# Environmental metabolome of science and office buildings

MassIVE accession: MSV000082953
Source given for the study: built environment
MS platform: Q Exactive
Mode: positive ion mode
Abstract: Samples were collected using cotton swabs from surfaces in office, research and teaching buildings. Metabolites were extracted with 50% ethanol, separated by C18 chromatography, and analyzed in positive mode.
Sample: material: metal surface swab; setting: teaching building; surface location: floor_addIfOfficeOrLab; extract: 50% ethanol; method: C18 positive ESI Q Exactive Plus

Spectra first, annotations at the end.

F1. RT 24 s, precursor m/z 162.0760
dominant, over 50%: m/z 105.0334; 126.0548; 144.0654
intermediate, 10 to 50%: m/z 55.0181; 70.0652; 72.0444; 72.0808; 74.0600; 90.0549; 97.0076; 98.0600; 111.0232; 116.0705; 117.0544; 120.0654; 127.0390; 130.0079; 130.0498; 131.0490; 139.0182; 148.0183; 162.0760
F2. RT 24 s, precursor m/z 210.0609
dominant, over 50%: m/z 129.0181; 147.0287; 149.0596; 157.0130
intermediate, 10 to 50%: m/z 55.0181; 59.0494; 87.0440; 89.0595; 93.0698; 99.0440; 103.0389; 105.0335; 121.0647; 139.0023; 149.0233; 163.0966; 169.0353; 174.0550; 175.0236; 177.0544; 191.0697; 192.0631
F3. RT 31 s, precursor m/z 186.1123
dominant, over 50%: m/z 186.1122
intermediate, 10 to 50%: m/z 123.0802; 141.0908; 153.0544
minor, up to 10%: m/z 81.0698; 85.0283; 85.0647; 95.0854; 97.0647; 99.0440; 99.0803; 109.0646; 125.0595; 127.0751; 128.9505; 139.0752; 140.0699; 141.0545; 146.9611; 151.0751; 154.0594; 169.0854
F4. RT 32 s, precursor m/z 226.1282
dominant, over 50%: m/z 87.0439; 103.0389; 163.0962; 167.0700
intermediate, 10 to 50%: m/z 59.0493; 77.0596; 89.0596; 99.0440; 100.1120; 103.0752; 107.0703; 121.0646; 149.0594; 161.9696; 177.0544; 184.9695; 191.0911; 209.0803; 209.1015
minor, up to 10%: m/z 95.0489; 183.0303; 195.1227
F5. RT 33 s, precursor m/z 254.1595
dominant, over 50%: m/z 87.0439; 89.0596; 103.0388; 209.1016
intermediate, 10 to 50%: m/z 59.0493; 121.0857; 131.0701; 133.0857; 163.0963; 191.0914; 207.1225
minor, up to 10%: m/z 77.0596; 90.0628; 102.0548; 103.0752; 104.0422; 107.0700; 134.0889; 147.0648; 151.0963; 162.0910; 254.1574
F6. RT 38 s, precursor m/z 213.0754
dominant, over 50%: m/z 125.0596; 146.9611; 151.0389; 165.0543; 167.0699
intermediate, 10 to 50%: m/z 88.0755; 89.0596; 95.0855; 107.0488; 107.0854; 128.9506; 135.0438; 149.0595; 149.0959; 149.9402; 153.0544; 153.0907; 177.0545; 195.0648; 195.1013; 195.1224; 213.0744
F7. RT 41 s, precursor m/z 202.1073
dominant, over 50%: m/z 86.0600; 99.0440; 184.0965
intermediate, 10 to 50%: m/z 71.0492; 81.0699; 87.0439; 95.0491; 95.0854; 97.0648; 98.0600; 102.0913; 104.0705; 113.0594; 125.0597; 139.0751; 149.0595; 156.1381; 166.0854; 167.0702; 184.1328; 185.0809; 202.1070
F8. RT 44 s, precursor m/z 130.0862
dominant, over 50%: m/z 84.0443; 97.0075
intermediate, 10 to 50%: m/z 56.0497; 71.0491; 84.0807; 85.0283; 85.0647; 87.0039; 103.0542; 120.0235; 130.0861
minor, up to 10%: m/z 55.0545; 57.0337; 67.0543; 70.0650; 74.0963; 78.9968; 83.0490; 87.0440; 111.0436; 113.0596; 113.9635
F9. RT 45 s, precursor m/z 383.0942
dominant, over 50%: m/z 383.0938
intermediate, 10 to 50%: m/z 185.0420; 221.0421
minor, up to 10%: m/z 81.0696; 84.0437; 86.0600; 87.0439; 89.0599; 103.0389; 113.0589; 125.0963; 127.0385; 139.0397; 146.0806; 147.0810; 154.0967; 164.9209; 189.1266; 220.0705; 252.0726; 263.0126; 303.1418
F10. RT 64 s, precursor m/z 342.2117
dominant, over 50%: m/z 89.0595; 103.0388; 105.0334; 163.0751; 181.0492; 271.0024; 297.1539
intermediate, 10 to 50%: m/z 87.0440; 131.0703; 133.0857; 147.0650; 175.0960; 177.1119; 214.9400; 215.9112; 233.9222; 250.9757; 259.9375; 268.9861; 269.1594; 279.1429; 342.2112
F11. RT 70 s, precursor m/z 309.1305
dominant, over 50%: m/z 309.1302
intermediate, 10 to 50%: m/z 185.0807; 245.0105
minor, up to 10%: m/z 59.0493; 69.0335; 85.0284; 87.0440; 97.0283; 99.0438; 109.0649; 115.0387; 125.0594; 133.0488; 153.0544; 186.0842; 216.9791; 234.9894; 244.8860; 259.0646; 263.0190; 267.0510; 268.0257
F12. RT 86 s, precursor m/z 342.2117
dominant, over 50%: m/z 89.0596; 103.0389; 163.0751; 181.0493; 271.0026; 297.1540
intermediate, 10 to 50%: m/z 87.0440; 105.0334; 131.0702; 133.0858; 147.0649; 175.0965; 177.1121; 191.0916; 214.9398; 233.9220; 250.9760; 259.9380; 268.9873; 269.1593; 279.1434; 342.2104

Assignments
F1 (162.0760): Likely formula C6H11NO4 ([M+H]+, ion C6H12NO4+).
Fragment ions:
162.0760 = C6H12NO4+ (precursor)
144.0654 = C6H10NO3+ (H2O lost)
130.0498 = C5H8NO3+ (CH4O lost)
127.0390 = C6H7O3+ (H2O + NH3 lost)
126.0548 = C6H8NO2+ (2 H2O lost)
120.0654 = C4H10NO3+ (C2H2O lost)
117.0544 = C5H9O3+ (CH3NO lost)
116.0705 = C5H10NO2+ (CH2O2 lost)
98.0600 = C5H8NO+ (CH2O2 + H2O lost)
90.0549 = C3H8NO2+ (C3H4O2 lost)
74.0600 = C3H8NO+ (C3H4O3 lost)
72.0808 = C4H10N+ (C2H2O4 lost)
72.0444 = C3H6NO+ (C3H6O3 lost)
70.0652 = C4H8N+ (C2H4O4 lost)
55.0181 = C3H3O+
F2 (210.0609): Likely formula C6H8O7 ([M+NH4]+, ion C6H12NO7+).
Chance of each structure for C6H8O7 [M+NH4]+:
0.28 Citric acid, O=C(O)CC(O)(CC(=O)O)C(=O)O
0.06 1-hydroxypropane-1,1,3-tricarboxylic acid, O=C(O)CCC(O)(C(=O)O)C(=O)O
0.03 2-(dioxiran-3-ylmethyl)-2-hydroxybutanedioic acid, O=C(O)CC(O)(CC1OO1)C(=O)O
0.63 something else
Fragment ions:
175.0236 = C6H7O6+ (H2O + NH3 lost)
157.0130 = C6H5O5+ (2 H2O + NH3 lost)
147.0287 = C5H7O5+ (CH5NO2 lost)
129.0181 = C5H5O4+ (CH7NO3 lost)
103.0389 = C4H7O3+
99.0440 = C5H7O2+
89.0595 = C4H9O2+
87.0440 = C4H7O2+
59.0494 = C3H7O+
55.0181 = C3H3O+
F3 (186.1123): Ion formula C9H16NO3+; adduct and structure open.
Fragment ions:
186.1122 = C9H16NO3+ (precursor)
169.0854 = C9H13O3+ (NH3 lost)
151.0751 = C9H11O2+ (H2O + NH3 lost)
141.0908 = C8H13O2+ (CH3NO lost)
141.0545 = C7H9O3+ (C2H7N lost)
139.0752 = C8H11O2+ (CH5NO lost)
127.0751 = C7H11O2+ (C2H5NO lost)
125.0595 = C7H9O2+ (C2H7NO lost)
123.0802 = C8H11O+ (CH5NO2 lost)
109.0646 = C7H9O+ (C2H7NO2 lost)
99.0803 = C6H11O+ (C3H5NO2 lost)
99.0440 = C5H7O2+ (C4H9NO lost)
97.0647 = C6H9O+ (C3H7NO2 lost)
95.0854 = C7H11+ (C2H5NO3 lost)
85.0647 = C5H9O+
85.0283 = C4H5O2+
81.0698 = C6H9+
F4 (226.1282): Likely formula C8H16O6 ([M+NH4]+, ion C8H20NO6+).
Fragment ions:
209.1015 = C8H17O6+ (NH3 lost)
191.0911 = C8H15O5+ (H2O + NH3 lost)
163.0962 = C7H15O4+ (CH5NO2 lost)
107.0703 = C4H11O3+
103.0752 = C5H11O2+
103.0389 = C4H7O3+
99.0440 = C5H7O2+
95.0489 = C6H7O+
89.0596 = C4H9O2+
87.0439 = C4H7O2+
77.0596 = C3H9O2+
59.0493 = C3H7O+
F5 (254.1595): Likely formula C10H20O6 ([M+NH4]+, ion C10H24NO6+).
Fragment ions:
254.1574 = C10H24NO6+ (precursor)
209.1016 = C8H17O6+ (C2H7N lost)
207.1225 = C9H19O5+ (CH5NO lost)
191.0914 = C8H15O5+ (C2H9NO lost)
163.0963 = C7H15O4+ (C3H9NO2 lost)
151.0963 = C6H15O4+
133.0857 = C6H13O3+
131.0701 = C6H11O3+
121.0857 = C5H13O3+
107.0700 = C4H11O3+
103.0752 = C5H11O2+
103.0388 = C4H7O3+
89.0596 = C4H9O2+
87.0439 = C4H7O2+
77.0596 = C3H9O2+
59.0493 = C3H7O+
F6 (213.0754): Likely formula C10H12O5 ([M+H]+, ion C10H13O5+).
Fragment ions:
213.0744 = C10H13O5+ (precursor)
195.0648 = C10H11O4+ (H2O lost)
177.0545 = C10H9O3+ (2 H2O lost)
167.0699 = C9H11O3+ (CH2O2 lost)
165.0543 = C9H9O3+ (CH4O2 lost)
153.0544 = C8H9O3+ (C2H4O2 lost)
151.0389 = C8H7O3+ (C2H6O2 lost)
149.0595 = C9H9O2+ (CH2O2 + H2O lost)
135.0438 = C8H7O2+ (C2H6O3 lost)
125.0596 = C7H9O2+ (C3H4O3 lost)
107.0854 = C8H11+
107.0488 = C7H7O+
95.0855 = C7H11+
89.0596 = C4H9O2+
F7 (202.1073): Ion formula C9H16NO4+; adduct and structure open.
Fragment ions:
202.1070 = C9H16NO4+ (precursor)
185.0809 = C9H13O4+ (NH3 lost)
184.0965 = C9H14NO3+ (H2O lost)
167.0702 = C9H11O3+ (H2O + NH3 lost)
166.0854 = C9H12NO2+ (2 H2O lost)
149.0595 = C9H9O2+ (2 H2O + NH3 lost)
139.0751 = C8H11O2+ (CH5NO2 lost)
125.0597 = C7H9O2+ (C2H7NO2 lost)
113.0594 = C6H9O2+ (C3H7NO2 lost)
104.0705 = C4H10NO2+ (C5H6O2 lost)
102.0913 = C5H12NO+
99.0440 = C5H7O2+
98.0600 = C5H8NO+
97.0648 = C6H9O+
95.0854 = C7H11+
95.0491 = C6H7O+
87.0439 = C4H7O2+
86.0600 = C4H8NO+
81.0699 = C6H9+
71.0492 = C4H7O+
F8 (130.0862): Ion formula C6H12NO2+; adduct and structure open.
Fragment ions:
130.0861 = C6H12NO2+ (precursor)
113.0596 = C6H9O2+ (NH3 lost)
87.0440 = C4H7O2+ (C2H5N lost)
85.0647 = C5H9O+ (CH3NO lost)
85.0283 = C4H5O2+ (C2H7N lost)
84.0807 = C5H10N+ (CH2O2 lost)
84.0443 = C4H6NO+ (C2H6O lost)
83.0490 = C5H7O+ (CH5NO lost)
74.0963 = C4H12N+ (C2O2 lost)
71.0491 = C4H7O+ (C2H5NO lost)
67.0543 = C5H7+ (CH5NO2 lost)
57.0337 = C3H5O+ (C3H7NO lost)
56.0497 = C3H6N+ (C3H6O2 lost)
55.0545 = C4H7+ (C2H5NO2 lost)
F9 (383.0942): Likely formula C15H20O10 ([M+Na]+, ion C15H20NaO10+).
Fragment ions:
383.0938 = C15H20NaO10+ (precursor)
221.0421 = C9H10NaO5+
220.0705 = C10H13NaO4+•
185.0420 = C6H10NaO5+
147.0810 = C10H11O+
139.0397 = C7H7O3+
127.0385 = C6H7O3+
125.0963 = C8H13O+
113.0589 = C6H9O2+
103.0389 = C4H7O3+
89.0599 = C4H9O2+
87.0439 = C4H7O2+
81.0696 = C6H9+
F10 (342.2117): Likely formula C14H28O8 ([M+NH4]+, ion C14H32NO8+).
Fragment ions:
342.2112 = C14H32NO8+ (precursor)
297.1539 = C12H25O8+ (C2H7N lost)
279.1429 = C12H23O7+ (C2H9NO lost)
269.1594 = C11H25O7+ (C3H7NO lost)
181.0492 = C9H9O4+
177.1119 = C8H17O4+
175.0960 = C8H15O4+
163.0751 = C10H11O2+
147.0650 = C6H11O4+
133.0857 = C6H13O3+
131.0703 = C6H11O3+
105.0334 = C7H5O+
103.0388 = C4H7O3+
89.0595 = C4H9O2+
87.0440 = C4H7O2+
F11 (309.1305): Ion formula C14H22NaO6+; adduct and structure open. This ion alone may not settle the call.
Fragment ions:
309.1302 = C14H22NaO6+ (precursor)
185.0807 = C9H13O4+
153.0544 = C8H9O3+
133.0488 = C5H9O4+
125.0594 = C7H9O2+
115.0387 = C5H7O3+
109.0649 = C7H9O+
99.0438 = C5H7O2+
97.0283 = C5H5O2+
87.0440 = C4H7O2+
85.0284 = C4H5O2+
69.0335 = C4H5O+
59.0493 = C3H7O+
F12 (342.2117): Likely formula C14H28O8 ([M+NH4]+, ion C14H32NO8+).
Fragment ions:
342.2104 = C14H32NO8+ (precursor)
297.1540 = C12H25O8+ (C2H7N lost)
279.1434 = C12H23O7+ (C2H9NO lost)
269.1593 = C11H25O7+ (C3H7NO lost)
181.0493 = C9H9O4+
177.1121 = C8H17O4+
175.0965 = C8H15O4+
163.0751 = C10H11O2+
147.0649 = C6H11O4+
133.0858 = C6H13O3+
131.0702 = C6H11O3+
105.0334 = C7H5O+
103.0389 = C4H7O3+
89.0596 = C4H9O2+
87.0440 = C4H7O2+
